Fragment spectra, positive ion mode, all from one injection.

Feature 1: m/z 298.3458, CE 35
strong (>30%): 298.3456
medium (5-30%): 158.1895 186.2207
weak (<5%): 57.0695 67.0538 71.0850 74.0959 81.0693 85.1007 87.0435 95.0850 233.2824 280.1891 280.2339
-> Fragment formulas: 186.2207 C12H28N+, 158.1895 C10H24N+, 85.1007 C6H13+, 74.0959 C4H12N+, 71.0850 C5H11+, 57.0695 C4H9+. Ion formula C20H44N+; adduct and structure open. Confidence 0.99. Eluted at 2.2 min.

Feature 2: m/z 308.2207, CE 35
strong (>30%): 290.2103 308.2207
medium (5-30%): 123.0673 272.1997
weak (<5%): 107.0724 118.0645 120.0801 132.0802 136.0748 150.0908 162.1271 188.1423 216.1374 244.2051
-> Fragment formulas: 290.2103 C18H28NO2+, 272.1997 C18H26NO+. Ion C18H30NO3+, likely [M+H]+ of C18H29NO3; structure open. Confidence 0.93. Eluted at 2.2 min.

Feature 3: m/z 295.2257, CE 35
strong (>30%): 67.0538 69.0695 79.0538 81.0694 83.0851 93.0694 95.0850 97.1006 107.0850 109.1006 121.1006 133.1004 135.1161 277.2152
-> Main product ions: 277.2152 C18H29O2+, 81.0694 C6H9+, 67.0538 C5H7+. Ion formula C18H31O3+; adduct and structure open. Confidence 1.00. Eluted at 2.2 min.

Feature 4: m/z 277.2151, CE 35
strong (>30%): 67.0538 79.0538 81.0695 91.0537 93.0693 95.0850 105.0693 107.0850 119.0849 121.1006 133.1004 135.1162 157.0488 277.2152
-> Ion formula C18H29O2+; adduct and structure open. Confidence 1.00. Eluted at 2.2 min.

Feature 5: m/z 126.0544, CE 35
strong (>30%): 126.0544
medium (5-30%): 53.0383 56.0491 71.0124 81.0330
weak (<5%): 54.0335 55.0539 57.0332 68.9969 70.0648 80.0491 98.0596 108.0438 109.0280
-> Ion C6H8NO2+, likely [M+H]+ of C6H7NO2; structure open. Confidence 0.99. Eluted at 2.2 min.
Possible structures for C6H7NO2 [M+H]+ (probability): 2-methyl-4H-1,4-oxazepin-5-one, CC1=CNC(=O)C=CO1 (0.06); Cc1occc(=O)c1N (in silico) (0.04); Cc1c(N)occc1=O (in silico) (0.03); none of these (0.87)

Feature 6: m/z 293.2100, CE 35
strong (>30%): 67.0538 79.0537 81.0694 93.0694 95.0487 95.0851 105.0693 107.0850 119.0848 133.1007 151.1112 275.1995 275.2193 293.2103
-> Main product ions: 275.1995 C18H27O2+, 81.0694 C6H9+. Ion formula C18H29O3+; adduct and structure open. Confidence 0.99. Eluted at 2.2 min.

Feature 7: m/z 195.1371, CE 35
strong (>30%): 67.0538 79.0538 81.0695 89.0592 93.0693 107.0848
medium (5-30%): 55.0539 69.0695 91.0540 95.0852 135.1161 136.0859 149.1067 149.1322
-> Assigned ions: 107.0848 C8H11+, 93.0693 C7H9+, 81.0695 C6H9+, 79.0538 C6H7+, 67.0538 C5H7+, 55.0539 C4H7+. Ion formula C12H19O2+; adduct and structure open. Confidence 1.00. Eluted at 2.2 min.

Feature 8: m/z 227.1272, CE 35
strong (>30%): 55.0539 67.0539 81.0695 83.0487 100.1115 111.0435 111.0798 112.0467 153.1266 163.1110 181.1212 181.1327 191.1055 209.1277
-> Main product ions: 111.0435 C6H7O2+, 83.0487 C5H7O+. Ion formula C12H19O4+; adduct and structure open. Confidence 0.94. Eluted at 2.2 min.
Possible structures for C12H18O4 [M+H]+ (probability): OC1C=COC2COC3(CCCCC3)OC12 (0.12); Phomolide B, CCCC1CC2OC2C=CC(O)CC(=O)O1 (0.06); CC(CCCC1=CC(C)OC1=O)CC(=O)O (in silico) (0.03); none of these (0.79)

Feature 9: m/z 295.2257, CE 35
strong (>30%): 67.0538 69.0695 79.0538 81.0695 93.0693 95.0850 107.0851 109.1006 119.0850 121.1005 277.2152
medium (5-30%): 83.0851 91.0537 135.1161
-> Fragments: 277.2152 C18H29O2+, 107.0851 C8H11+, 95.0850 C7H11+, 93.0693 C7H9+, 81.0695 C6H9+, 67.0538 C5H7+. Ion formula C18H31O3+; adduct and structure open. Confidence 1.00. Eluted at 2.2 min.

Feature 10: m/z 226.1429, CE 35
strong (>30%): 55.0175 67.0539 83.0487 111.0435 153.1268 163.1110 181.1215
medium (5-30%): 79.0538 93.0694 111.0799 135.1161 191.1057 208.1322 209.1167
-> Ion formula C12H20NO3+; adduct and structure open. Confidence 0.99. Eluted at 2.3 min.

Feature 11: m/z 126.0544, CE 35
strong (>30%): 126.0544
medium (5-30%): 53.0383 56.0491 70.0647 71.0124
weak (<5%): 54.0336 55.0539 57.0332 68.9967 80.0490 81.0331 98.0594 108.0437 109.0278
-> Fragments: 109.0278 C6H5O2+, 81.0331 C5H5O+, 71.0124 C3H3O2+, 70.0647 C4H8N+, 56.0491 C3H6N+, 53.0383 C4H5+. Ion C6H8NO2+, likely [M+H]+ of C6H7NO2; structure open. Confidence 0.99. Eluted at 2.3 min.
Possible structures for C6H7NO2 [M+H]+ (probability): 2-methyl-4H-1,4-oxazepin-5-one, CC1=CNC(=O)C=CO1 (0.06); Cc1occc(=O)c1N (in silico) (0.04); Cc1c(N)occc1=O (in silico) (0.03); none of these (0.87)

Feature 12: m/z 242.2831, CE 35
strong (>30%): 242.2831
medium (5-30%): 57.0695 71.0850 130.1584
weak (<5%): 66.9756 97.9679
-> Peaks explained: 130.1584 C8H20N+, 71.0850 C5H11+, 57.0695 C4H9+. Ion formula C16H36N+; adduct and structure open. Confidence 1.00. Eluted at 2.3 min.

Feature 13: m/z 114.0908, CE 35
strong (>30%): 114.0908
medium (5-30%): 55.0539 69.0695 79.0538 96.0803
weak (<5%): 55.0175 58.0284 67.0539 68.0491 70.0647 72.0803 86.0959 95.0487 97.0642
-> Fragment formulas: 79.0538 C6H7+, 69.0695 C5H9+. Ion formula C6H12NO+; adduct and structure open. Confidence 1.00. Eluted at 2.3 min.

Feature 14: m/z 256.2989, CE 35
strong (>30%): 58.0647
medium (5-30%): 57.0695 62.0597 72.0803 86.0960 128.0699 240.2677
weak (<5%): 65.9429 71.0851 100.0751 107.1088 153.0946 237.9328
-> Main product ions: 240.2677 C16H34N+, 58.0647 C3H8N+. Ion C17H38N+, likely [M]+ of C17H38N; structure open. Confidence 0.70. Eluted at 2.3 min.
Possible structures (probability): Trimethyltetradecylammonium, CCCCCCCCCCCCCC[N+](C)(C)C as [M]+ (0.25); N,N-dimethylpentadecan-1-amine, CCCCCCCCCCCCCCCN(C)C as [M+H]+ (0.03); none of these (0.72)

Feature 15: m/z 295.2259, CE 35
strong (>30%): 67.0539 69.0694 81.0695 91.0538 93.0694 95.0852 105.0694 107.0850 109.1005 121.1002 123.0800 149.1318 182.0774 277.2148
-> Assigned ions: 81.0695 C6H9+, 67.0539 C5H7+. Ion formula C18H31O3+; adduct and structure open. Confidence 1.00. Eluted at 2.3 min.

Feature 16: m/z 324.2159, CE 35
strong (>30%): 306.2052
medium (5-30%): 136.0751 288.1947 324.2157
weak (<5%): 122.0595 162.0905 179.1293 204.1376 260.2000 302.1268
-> Peaks explained: 306.2052 C18H28NO3+, 288.1947 C18H26NO2+, 204.1376 C13H18NO+, 136.0751 C8H10NO+. Ion C18H30NO4+, likely [M+H]+ of C18H29NO4; structure open. Confidence 0.99. Eluted at 2.3 min.

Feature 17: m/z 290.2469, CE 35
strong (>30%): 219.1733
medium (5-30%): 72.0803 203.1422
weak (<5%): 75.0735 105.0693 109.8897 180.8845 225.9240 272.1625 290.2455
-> Fragment formulas: 219.1733 C15H23O+, 203.1422 C14H19O+, 72.0803 C4H10N+. Ion formula C19H32NO+; adduct and structure open. Confidence 0.99. Eluted at 2.3 min.

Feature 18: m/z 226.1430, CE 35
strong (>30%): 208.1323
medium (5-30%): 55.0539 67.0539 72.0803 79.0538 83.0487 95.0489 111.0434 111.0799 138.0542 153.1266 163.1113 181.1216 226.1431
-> Main product ions: 208.1323 C12H18NO2+, 111.0434 C6H7O2+, 83.0487 C5H7O+, 72.0803 C4H10N+. Ion formula C12H20NO3+; adduct and structure open. Confidence 1.00. Eluted at 2.3 min.

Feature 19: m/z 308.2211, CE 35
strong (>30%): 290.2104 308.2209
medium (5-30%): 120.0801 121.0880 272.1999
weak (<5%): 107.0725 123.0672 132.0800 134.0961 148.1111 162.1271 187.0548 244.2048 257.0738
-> Fragment formulas: 290.2104 C18H28NO2+, 272.1999 C18H26NO+. Ion C18H30NO3+, likely [M+H]+ of C18H29NO3; structure open. Confidence 0.98. Eluted at 2.3 min.

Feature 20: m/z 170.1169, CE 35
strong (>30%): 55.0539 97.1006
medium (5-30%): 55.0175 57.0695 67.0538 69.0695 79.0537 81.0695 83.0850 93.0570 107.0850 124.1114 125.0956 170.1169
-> Ion formula C9H16NO2+; adduct and structure open. Confidence 1.00. Eluted at 2.3 min.

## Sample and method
MS platform: Obitrap ID-X Tribrid
Sample metadata: method: HILIC, positive ESI, metabolomics; run type: pooled QC; material: Bone
Data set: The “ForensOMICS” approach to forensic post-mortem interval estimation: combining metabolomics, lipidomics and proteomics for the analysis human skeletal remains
